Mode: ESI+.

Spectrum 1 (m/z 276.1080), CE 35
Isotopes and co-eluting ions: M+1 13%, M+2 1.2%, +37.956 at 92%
84.0449 : 0.07 C4H6NO+; 96.0449 : 0.16 C5H6NO+; 97.0289 : 0.04 C5H5O2+; 98.0605 : 0.09 C5H8NO+; 109.0289 : 0.05 C6H5O2+; 126.0555 : 0.17 C6H8NO2+; 138.0556 : 1.00 C7H8NO2+; 144.0661 : 0.20 C6H10NO3+; 168.0662 : 0.12 C8H10NO3+; 186.0768 : 0.08 C8H12NO4+ (loss of C3H6O3)
Interpretation: Composition C11H18NO7+; not identified further. Class: Organooxygen compounds. Estimated probability 1.00. Observed at 2.9 min.

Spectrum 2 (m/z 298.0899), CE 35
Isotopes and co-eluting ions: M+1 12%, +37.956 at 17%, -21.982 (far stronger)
83.0106 : 0.03 C2H4NaO2+; 113.0215 : 0.02 C3H6NaO3+; 137.0463 : 0.02; 138.0552 : 0.02 C7H8NO2+; 166.0729 : 0.08; 179.9911 : 0.01; 208.0586 : 0.11 C8H11NNaO4+ (loss of C3H6O3); 226.0693 : 0.29 C8H13NNaO5+ (loss of C3H4O2); 273.7518 : 0.01; 298.0907 : 1.00 precursor
Interpretation: Likely formula C11H17NO7 ([M+Na]+, ion C11H17NNaO7+). Estimated probability 0.90. Observed at 2.9 min.
Chance of each structure for C11H17NO7 [M+Na]+: 0.45 CC(O)=NC1C2OCC(O2)C(O)C1OC(C)C(=O)O; 0.09 CC(=O)NC1C2COC(O2)C(O)C1OC(C)C(=O)O; 0.46 not listed

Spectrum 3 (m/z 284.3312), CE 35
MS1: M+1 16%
53.0659 : 0.03; 56.0822 : 0.02; 57.0701 : 0.04 C4H9+; 60.0811 : 0.14 C3H10N+; 112.8960 : 0.03; 131.9704 : 0.02; 190.9270 : 0.02; 192.9209 : 0.02; 225.9038 : 0.02; 284.3322 : 1.00 precursor
Interpretation: Composition C19H42N+; not identified further. Class: Organonitrogen compounds. Estimated probability 0.99. Observed at 2.9 min.

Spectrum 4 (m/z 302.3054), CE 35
58.0655 : 0.02; 62.0605 : 0.06; 67.0546 : 0.02; 81.0704 : 0.16 C6H9+; 84.0813 : 0.09; 95.0860 : 0.03; 102.0919 : 1.00; 123.1175 : 0.24 C9H15+; 128.1076 : 0.04; 302.3067 : 0.02 precursor
Interpretation: Composition C18H40NO2+; not identified further. Estimated probability 1.00. Observed at 3.0 min.

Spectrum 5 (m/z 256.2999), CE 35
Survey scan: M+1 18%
57.0703 : 0.04 C4H9+; 58.0653 : 0.01 C3H8N+; 60.0812 : 0.20 C3H10N+; 71.0860 : 0.02 C5H11+; 85.1015 : 0.01 C6H13+; 256.3010 : 1.00 precursor
Interpretation: Level 3: C17H38N | [M]+ | Trimethyltetradecylammonium or isomer | CCCCCCCCCCCCCC[N+](C)(C)C Chain, branch and double-bond positions are not determined. Belongs to Organic nitrogen compounds > Organonitrogen compounds. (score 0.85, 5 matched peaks). Observed at 3.0 min.

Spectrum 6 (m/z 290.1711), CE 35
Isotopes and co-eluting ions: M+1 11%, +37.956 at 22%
72.0812 : 0.94 C4H10N+; 74.0605 : 0.68 C3H8NO+; 86.0969 : 1.00 C5H12N+; 128.1073 : 0.22 C7H14NO+; 159.0768 : 0.13 C6H11N2O3+; 173.1292 : 0.67 C8H17N2O2+; 177.0874 : 0.20 C6H13N2O4+; 187.1448 : 0.50 C9H19N2O2+; 191.1034 : 0.30 C7H15N2O4+ (loss of C5H9NO); 201.1241 : 0.27 C9H17N2O3+ (loss of C3H7NO2)
Interpretation: Likely formula C12H23N3O5 ([M+H]+, ion C12H24N3O5+). Estimated probability 0.91. Observed at 3.0 min.
Chance of each structure for C12H23N3O5 [M+H]+: 0.08 Gly-Thr-Ile, CCC(C)C(NC(=O)C(NC(=O)CN)C(C)O)C(=O)O; 0.04 Ser-Ala-Ile, CCC(C)C(NC(=O)C(C)NC(=O)C(N)CO)C(=O)O; 0.04 Gly-Ile-Thr, CCC(C)C(NC(=O)CN)C(=O)NC(C(=O)O)C(C)O; 0.84 not listed

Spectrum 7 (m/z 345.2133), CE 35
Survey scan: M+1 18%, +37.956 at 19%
72.0812 : 1.00 C4H10N+; 84.0448 : 0.06 C4H6NO+; 86.0969 : 1.00 C5H12N+; 130.0502 : 0.09 C5H8NO3+; 133.0615 : 0.24 C4H9N2O3+; 147.0766 : 0.12 C5H11N2O3+; 185.1656 : 0.62 C10H21N2O+; 213.1607 : 0.31 C11H21N2O2+; 213.1707 : 0.06; 246.1456 : 0.09 C10H20N3O4+ (loss of C5H9NO)
Interpretation: Likely formula C15H28N4O5 ([M+H]+, ion C15H29N4O5+). Class: Polypeptides. Estimated probability 0.97. Observed at 3.0 min.
Chance of each structure for C15H28N4O5 [M+H]+: 0.21 Val-Leu-Asn, CC(C)CC(NC(=O)C(N)C(C)C)C(=O)NC(CC(N)=O)C(=O)O; 0.08 Val-Ile-Asn, CCC(C)C(NC(=O)C(N)C(C)C)C(=O)NC(CC(N)=O)C(=O)O; 0.71 not listed

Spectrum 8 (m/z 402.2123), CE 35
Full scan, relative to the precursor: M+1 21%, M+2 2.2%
72.0810 : 0.12 C4H10N+; 81.0701 : 0.15 C6H9+; 84.0810 : 0.09 C5H10N+; 89.8720 : 0.06; 99.0445 : 0.22 C5H7O2+; 102.0916 : 0.05 C5H12NO+; 123.1172 : 0.27 C9H15+; 145.0500 : 0.43 C6H9O4+; 202.1080 : 1.00 C9H16NO4+; 402.2141 : 0.75 precursor
Interpretation: Composition C19H32NO8+; not identified further. Class: Carboxylic acids and derivatives. Estimated probability 0.98. Observed at 3.1 min.

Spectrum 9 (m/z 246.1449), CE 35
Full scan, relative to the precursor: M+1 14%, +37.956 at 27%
55.0544 : 0.11 C4H7+; 69.0703 : 0.15 C5H9+; 72.0812 : 1.00 C4H10N+; 86.0967 : 0.16 C5H12N+; 87.0555 : 0.12 C3H7N2O+; 112.8960 : 0.27; 143.1185 : 0.10 C7H15N2O+; 157.9919 : 0.10; 166.0867 : 0.17 C9H12NO2+ (loss of CH8N2O2); 187.1089 : 0.13 C8H15N2O3+ (loss of C2H5NO)
Interpretation: Likely formula C10H19N3O4 ([M+H]+, ion C10H20N3O4+). Class: Carboxylic acids and derivatives. Estimated probability 0.95. Observed at 3.1 min.

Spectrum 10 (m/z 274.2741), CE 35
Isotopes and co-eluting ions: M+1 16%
57.0702 : 0.09 C4H9+; 58.0655 : 0.07 C3H8N+; 59.0494 : 0.02; 71.0859 : 0.05 C5H11+; 85.1016 : 0.01; 88.0761 : 0.01; 106.0869 : 0.01; 212.2380 : 0.83 C14H30N+ (loss of C2H6O2); 234.2076 : 0.01; 274.2751 : 1.00 precursor
Interpretation: Composition C16H36NO2+; not identified further. Estimated probability 1.00. Observed at 3.1 min.

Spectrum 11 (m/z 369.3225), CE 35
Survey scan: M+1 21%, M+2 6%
57.0703 : 0.05 C4H9+; 62.0604 : 0.04 C2H8NO+; 71.0858 : 0.02; 85.1014 : 0.02; 112.0508 : 0.02; 240.2693 : 0.03; 258.2800 : 1.00 C16H36NO+
Interpretation: C20H41N4O2+ fits the precursor and fragments; [M+H]+ of C20H40N4O2. Structure not assigned. Observed at 3.1 min.

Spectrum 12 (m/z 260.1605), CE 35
57.0702 : 0.71 C4H9+; 62.0604 : 0.49 C2H8NO+; 72.0810 : 0.30 C4H10N+; 83.0608 : 0.64 C4H7N2+; 84.0448 : 1.00 C4H6NO+; 86.0969 : 0.95 C5H12N+; 112.8963 : 0.79; 143.1183 : 0.30 C7H15N2O+; 197.1291 : 0.31 C10H17N2O2+ (loss of CH5NO2); 242.1508 : 0.63 C11H20N3O3+ (loss of H2O)
Interpretation: Likely formula C11H21N3O4 ([M+H]+, ion C11H22N3O4+). Estimated probability 0.92. Observed at 3.1 min.

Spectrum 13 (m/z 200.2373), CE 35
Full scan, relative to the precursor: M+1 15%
57.0702 : 0.25 C4H9+; 71.0857 : 0.08 C5H11+; 85.1013 : 0.03 C6H13+; 94.0425 : 0.02; 200.2379 : 1.00 precursor
Interpretation: Composition C13H30N+; not identified further. Class: Organonitrogen compounds. Estimated probability 1.00. Observed at 3.2 min.

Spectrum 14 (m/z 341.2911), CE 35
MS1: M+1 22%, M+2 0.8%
57.0702 : 0.04 C4H9+; 58.0654 : 0.01; 62.0604 : 0.04; 71.0860 : 0.02; 85.1015 : 0.01; 112.0511 : 0.02; 114.8934 : 0.01; 212.2381 : 0.04; 230.2486 : 1.00 C14H32NO+
Interpretation: Formula only (level 4): C18H36N4O2, [M+H]+. Observed at 3.2 min.

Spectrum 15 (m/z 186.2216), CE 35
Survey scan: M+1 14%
53.9487 : 0.07; 57.0703 : 1.00 C4H9+; 62.8984 : 0.06; 71.0860 : 0.52 C5H11+; 85.1015 : 0.16 C6H13+; 96.0472 : 0.07; 112.8963 : 0.65; 172.8208 : 0.08; 186.2223 : 0.45 precursor
Interpretation: Composition C12H28N+; not identified further. Class: Organonitrogen compounds. Estimated probability 1.00. Observed at 3.2 min.

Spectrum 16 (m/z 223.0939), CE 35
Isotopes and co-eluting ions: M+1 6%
79.0896 : 0.01; 95.0244 : 0.02; 98.9758 : 0.02; 112.0511 : 1.00 C4H6N3O+; 220.0792 : 0.01
Interpretation: Composition C8H11N6O2+; not identified further. Class: Diazines. Estimated probability 0.98. Observed at 3.3 min.

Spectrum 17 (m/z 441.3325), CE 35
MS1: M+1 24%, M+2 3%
58.0652 : 0.10 C3H8N+; 81.0702 : 0.04 C6H9+; 102.0918 : 0.96 C5H12NO+; 123.1171 : 0.11 C9H15+; 128.1074 : 0.04; 140.1437 : 0.10 C9H18N+; 201.8081 : 0.04; 307.0449 : 0.05; 436.2687 : 0.03; 441.3340 : 1.00 precursor
Interpretation: Composition C24H45N2O5+; not identified further. Class: Piperidines. Estimated probability 0.97. Observed at 3.3 min.

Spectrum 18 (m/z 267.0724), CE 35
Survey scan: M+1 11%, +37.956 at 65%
94.0403 : 0.01; 103.0394 : 0.01; 110.0353 : 0.01; 119.0357 : 0.01; 137.0463 : 1.00 C5H5N4O+
Interpretation: Likely formula C10H10N4O5 ([M+H]+, ion C10H11N4O5+). Estimated probability 0.97. Observed at 3.5 min.
Chance of each structure for C10H10N4O5 [M+H]+: 0.45 O=CC(CO)OC(C=O)n1cnc2c(=O)[nH]cnc21; 0.55 not listed

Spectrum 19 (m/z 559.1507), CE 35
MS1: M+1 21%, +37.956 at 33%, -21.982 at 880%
84.0946 : 0.01; 159.0282 : 1.00 C5H4N4NaO+; 217.1189 : 0.01; 291.0709 : 0.89; 395.0838 : 0.01; 479.0273 : 0.01
Interpretation: Composition C20H24N8NaO10+; not identified further. This ion alone may not settle the call. Estimated probability 0.96. Observed at 3.5 min.

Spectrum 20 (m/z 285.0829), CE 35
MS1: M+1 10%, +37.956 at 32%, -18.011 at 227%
55.8930 : 0.01; 62.9854 : 0.01; 72.0641 : 0.01; 110.0354 : 0.01; 137.0463 : 1.00 C5H5N4O+; 138.0496 : 0.02; 248.2352 : 0.01
Interpretation: Likely formula C10H12N4O6 ([M+H]+, ion C10H13N4O6+). Class: Purine nucleosides. Estimated probability 0.97. Observed at 3.6 min.
Chance of each structure for C10H12N4O6 [M+H]+: 0.25 O=c1[nH]cnc2c1ncn2C1(O)OC(CO)C(O)C1O; 0.07 O=c1[nH]cnc2c1ncn2C1OC(C(O)O)C(O)C1O; 0.68 not listed

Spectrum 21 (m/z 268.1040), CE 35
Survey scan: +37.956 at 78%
59.0493 : 0.04; 99.0442 : 0.02; 110.0353 : 0.03; 117.0550 : 0.03; 135.0305 : 0.07 C5H3N4O+; 136.0622 : 0.05 C5H6N5+; 137.0463 : 1.00 C5H5N4O+; 138.0497 : 0.04; 152.0572 : 0.92 C5H6N5O+; 153.0411 : 0.05 C5H5N4O2+
Interpretation: Likely formula C10H13N5O4 ([M+H]+, ion C10H14N5O4+). Class: Purine nucleosides. Estimated probability 0.96. Observed at 3.7 min.
Chance of each structure for C10H13N5O4 [M+H]+: 0.14 2'-Deoxyguanosine, N=c1nc(O)c2ncn(C3CC(O)C(CO)O3)c2[nH]1; 0.86 not listed

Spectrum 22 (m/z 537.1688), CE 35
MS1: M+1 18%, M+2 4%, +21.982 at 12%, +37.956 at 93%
137.0463 : 1.00 C5H5N4O+; 269.0887 : 0.03
Interpretation: Composition C20H25N8O10+; not identified further. Class: Purine nucleosides. Estimated probability 0.99. Observed at 3.8 min.
Chance of each structure for C10H12N4O5 [2M+H]+: 0.30 Inosine, O=c1nc[nH]c2c1ncn2C1OC(CO)C(O)C1O; 0.70 not listed

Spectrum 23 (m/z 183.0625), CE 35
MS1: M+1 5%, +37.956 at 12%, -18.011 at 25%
69.0086 : 0.11 C2HN2O+; 76.9943 : 0.07; 80.0727 : 0.08; 81.9524 : 0.08; 86.0353 : 1.00; 98.9845 : 0.07; 113.0461 : 0.20; 123.0310 : 0.08 C4H3N4O+ (loss of CH4N2O); 173.1805 : 0.07
Interpretation: Likely formula C5H6N6O2 ([M+H]+, ion C5H7N6O2+). Estimated probability 0.92. Observed at 3.9 min.

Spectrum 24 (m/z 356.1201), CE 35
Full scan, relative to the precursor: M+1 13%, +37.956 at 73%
74.0568 : 0.01; 135.0309 : 0.02; 152.0572 : 0.38 C5H6N5O+; 153.0413 : 0.02; 178.0730 : 0.63 C7H8N5O+; 188.0573 : 0.09 C8H6N5O+; 206.0679 : 0.13 C8H8N5O2+; 224.0786 : 1.00 C8H10N5O3+
Interpretation: Likely formula C13H17N5O7 ([M+H]+, ion C13H18N5O7+). Class: Purine nucleosides. Estimated probability 0.99. Observed at 4.5 min.
Chance of each structure for C13H17N5O7 [M+H]+: 0.24 CC(Nc1nc(O)c2ncn(C3OC(CO)C(O)C3O)c2n1)C(=O)O; 0.04 O=C(O)CCNc1nc2c(ncn2C2OC(CO)C(O)C2O)c(=O)[nH]1; 0.04 CC(=O)C(O)Nc1nc2c(ncn2C2OC(CO)C(O)C2O)c(=O)[nH]1 (in silico); 0.68 not listed

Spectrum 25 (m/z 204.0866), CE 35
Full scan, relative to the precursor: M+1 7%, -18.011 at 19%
84.0446 : 0.25 C4H6NO+; 96.0448 : 0.47 C5H6NO+; 97.0286 : 0.08 C5H5O2+; 98.0604 : 0.13 C5H8NO+; 109.0286 : 0.12 C6H5O2+ (loss of C2H9NO3); 112.1124 : 0.09; 126.0554 : 0.30 C6H8NO2+ (loss of C2H6O3); 138.0555 : 1.00 C7H8NO2+ (loss of CH6O3); 144.0658 : 0.32 C6H10NO3+ (loss of C2H4O2); 168.0658 : 0.08 C8H10NO3+ (loss of 2 H2O)
Interpretation: Neutral formula C8H15NO6 ([M+H-H2O]+); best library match N-acetylglucosamine, SMILES CC(O)=NC1C(O)OC(CO)C(O)C1O. The isomer N-Acetyl-D-Mannosamine (CC(=O)NC(C=O)C(O)C(O)C(O)CO) fits about as well. Compound class: Organic oxygen compounds > Organooxygen compounds. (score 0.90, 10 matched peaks). Observed at 4.7 min.

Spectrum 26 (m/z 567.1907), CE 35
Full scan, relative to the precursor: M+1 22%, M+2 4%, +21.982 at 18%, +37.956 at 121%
152.0574 : 1.00 C5H6N5O+; 284.1000 : 0.11 C10H14N5O5+
Interpretation: Composition C20H27N10O10+; not identified further. Estimated probability 0.92. Observed at 4.8 min.
Chance of each structure for C10H13N5O5 [2M+H]+: 0.30 Guanosine, Nc1nc2c(ncn2C2OC(CO)C(O)C2O)c(=O)[nH]1; 0.03 Crotonoside, Nc1nc(O)nc2c1ncn2C1OC(CO)C(O)C1O; 0.67 not listed

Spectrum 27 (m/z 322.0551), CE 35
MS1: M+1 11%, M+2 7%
50.9409 : 0.01; 54.9882 : 0.01; 74.9076 : 0.01; 89.0601 : 0.03 C4H9O2+; 151.0648 : 0.01; 190.0133 : 0.28 C5H5KN5O+; 245.8885 : 0.01; 322.0560 : 1.00 precursor
Interpretation: Likely formula C10H13N5O5 ([M+K]+, ion C10H13KN5O5+). Class: Purine nucleosides. This ion alone may not settle the call. Estimated probability 0.93. Observed at 4.9 min.

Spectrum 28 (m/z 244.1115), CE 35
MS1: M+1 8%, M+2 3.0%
68.9498 : 0.05; 82.9319 : 0.05; 99.0922 : 1.00 C5H11N2+; 100.0218 : 0.19 C4H6NS+; 102.0375 : 0.11 C4H8NS+; 112.0507 : 0.05 C4H6N3O+; 146.0276 : 0.41 C5H8NO2S+ (loss of C5H10N2); 200.1223 : 0.09 C9H18N3S+ (loss of CO2); 244.1121 : 0.56 precursor
Interpretation: Tentative composition C10H18N3O2S+. Estimated probability 0.81. Observed at 5.0 min.

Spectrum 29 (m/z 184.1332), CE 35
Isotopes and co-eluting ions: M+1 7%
83.0495 : 0.66 C5H7O+; 109.0653 : 0.35 C7H9O+ (loss of C3H9NO); 110.0603 : 0.50 C6H8NO+ (loss of C4H10O); 111.0446 : 1.00 C6H7O2+ (loss of C4H11N); 121.0652 : 0.32 C8H9O+ (loss of C2H9NO); 121.1014 : 0.43 C9H13+ (loss of CH5NO2); 125.1074 : 0.35; 128.0707 : 0.43 C6H10NO2+ (loss of C4H8); 149.0966 : 0.49 C10H13O+ (loss of H2O + NH3); 167.1071 : 0.43 C10H15O2+ (loss of NH3)
Interpretation: Composition C10H18NO2+; not identified further. Estimated probability 0.97. Observed at 5.0 min.

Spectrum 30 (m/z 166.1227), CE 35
79.0547 : 0.05 C6H7+ (loss of C4H9NO); 103.0547 : 0.22 C8H7+ (loss of C2H9NO); 120.0812 : 1.00 C8H10N+ (loss of C2H6O); 122.0967 : 0.12 C8H12N+ (loss of C2H4O); 135.9552 : 0.04; 166.1229 : 0.17 precursor
Interpretation: Composition C10H16NO+; not identified further. Estimated probability 1.00. Observed at 5.2 min.

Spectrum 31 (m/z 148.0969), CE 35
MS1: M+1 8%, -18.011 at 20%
60.0448 : 0.17 C2H6NO+ (loss of C4H8O2); 64.9958 : 0.02; 74.0241 : 1.00 C2H4NO2+ (loss of C4H10O); 88.0398 : 0.18 C3H6NO2+ (loss of C3H8O); 106.0502 : 0.10 C3H8NO3+ (loss of C3H6); 120.0448 : 0.06
Interpretation: Composition C6H14NO3+; not identified further. Class: Carboxylic acids and derivatives. Estimated probability 1.00. Observed at 5.5 min.

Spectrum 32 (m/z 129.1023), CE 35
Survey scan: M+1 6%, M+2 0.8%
56.0497 : 0.03 C3H6N+ (loss of C3H7NO); 58.0653 : 0.08 C3H8N+ (loss of C3H5NO); 84.0812 : 0.06 C5H10N+ (loss of CH3NO); 85.0765 : 0.11 C4H9N2+ (loss of C2H4O); 86.9611 : 0.02; 111.0923 : 0.28 C6H11N2+ (loss of H2O); 112.1123 : 0.03; 129.1028 : 1.00 precursor
Interpretation: Likely formula C6H12N2O ([M+H]+, ion C6H13N2O+). Estimated probability 0.84. Observed at 5.6 min.
Chance of each structure for C6H12N2O [M+H]+: 0.11 1-(1,4,5,6-tetrahydropyrimidin-2-yl)ethanol, CC(O)C1=NCCCN1; 0.89 not listed

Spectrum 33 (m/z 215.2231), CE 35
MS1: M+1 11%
58.0655 : 0.07 C3H8N+; 70.0655 : 0.46 C4H8N+; 72.0810 : 0.05 C4H10N+; 84.0812 : 1.00 C5H10N+; 98.0968 : 0.06 C6H12N+; 112.1126 : 0.14 C7H14N+; 127.1234 : 0.10; 129.1391 : 0.10 C7H17N2+ (loss of C4H10N2); 141.1393 : 0.09 C8H17N2+ (loss of C3H10N2); 215.2242 : 0.09 precursor
Interpretation: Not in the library, but it fragments like N1-acetylspermine (CC(=O)NCCCNCCCCNCCCN) offset by -30.0106 = -CH2O. That gives C11H26N4 ([M+H]+). Treat the relationship as a lead only. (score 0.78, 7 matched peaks). Observed at 5.6 min.

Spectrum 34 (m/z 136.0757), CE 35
56.9017 : 0.10; 65.0388 : 0.17 C5H5+ (loss of C3H5NO); 91.0546 : 1.00 C7H7+ (loss of CH3NO); 107.0493 : 0.15 C7H7O+ (loss of CH3N); 119.0356 : 0.30; 119.0495 : 0.20 C8H7O+ (loss of NH3); 136.0763 : 0.39 precursor
Interpretation: Composition C8H10NO+; not identified further. Possibly formed in the source. Estimated probability 1.00. Observed at 5.6 min.

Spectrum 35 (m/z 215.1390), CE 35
58.0654 : 0.06 C3H8N+; 70.0655 : 0.31 C4H8N+; 84.0812 : 1.00 C5H10N+; 98.0968 : 0.07 C6H12N+; 110.0968 : 0.05 C7H12N+; 112.1127 : 0.12 C7H14N+; 127.1235 : 0.09 C7H15N2+ (loss of C3H4O3); 129.1393 : 0.08 C7H17N2+ (loss of C3H2O3); 141.1394 : 0.07 C8H17N2+ (loss of C2H2O3); 215.1397 : 0.04 precursor
Interpretation: Likely formula C10H18N2O3 ([M+H]+, ion C10H19N2O3+). Estimated probability 0.92. Observed at 5.6 min.

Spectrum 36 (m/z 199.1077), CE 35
74.0969 : 0.87 C4H12N+; 84.0810 : 0.20 C5H10N+; 95.0606 : 0.24 C5H7N2+; 98.9758 : 0.54; 116.9721 : 0.29; 116.9865 : 0.25; 125.1076 : 0.29 C7H13N2+ (loss of C2H2O3); 139.0869 : 0.42 C7H11N2O+ (loss of C2H4O2); 181.0977 : 0.68 C9H13N2O2+ (loss of H2O); 199.1084 : 1.00 precursor
Interpretation: Composition C9H15N2O3+; not identified further. Estimated probability 0.94. Observed at 5.6 min.

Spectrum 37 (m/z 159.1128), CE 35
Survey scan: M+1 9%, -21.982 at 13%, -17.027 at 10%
55.0545 : 0.37 C4H7+; 66.0182 : 0.19; 69.0840 : 0.14; 72.0812 : 1.00 C4H10N+ (loss of C3H5NO2); 73.0650 : 0.31 C4H9O+ (loss of C3H6N2O); 81.0158 : 0.14; 131.1235 : 0.14; 142.0871 : 0.68 C7H12NO2+ (loss of NH3)
Interpretation: Likely formula C7H14N2O2 ([M+H]+, ion C7H15N2O2+). Estimated probability 0.93. Observed at 5.7 min.

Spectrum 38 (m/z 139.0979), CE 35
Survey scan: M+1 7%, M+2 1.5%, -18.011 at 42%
54.0340 : 0.07 C3H4N+ (loss of C3H7N3); 60.0661 : 0.03; 69.0337 : 0.10; 74.9301 : 0.03; 81.0451 : 1.00 C4H5N2+ (loss of C2H6N2); 94.9298 : 0.05; 105.0755 : 0.03; 121.0402 : 0.06; 122.0717 : 0.25 C6H8N3+ (loss of NH3); 139.0983 : 0.28 precursor
Interpretation: Composition C6H11N4+; not identified further. Class: Diazines. Estimated probability 1.00. Observed at 6.0 min.

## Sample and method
Organism: Vibrio cholerae
Acquired on: Thermo Fusion Orbitrap
Run details: material: bacterial cells; method: hilic pos; strain: N16961 background
Data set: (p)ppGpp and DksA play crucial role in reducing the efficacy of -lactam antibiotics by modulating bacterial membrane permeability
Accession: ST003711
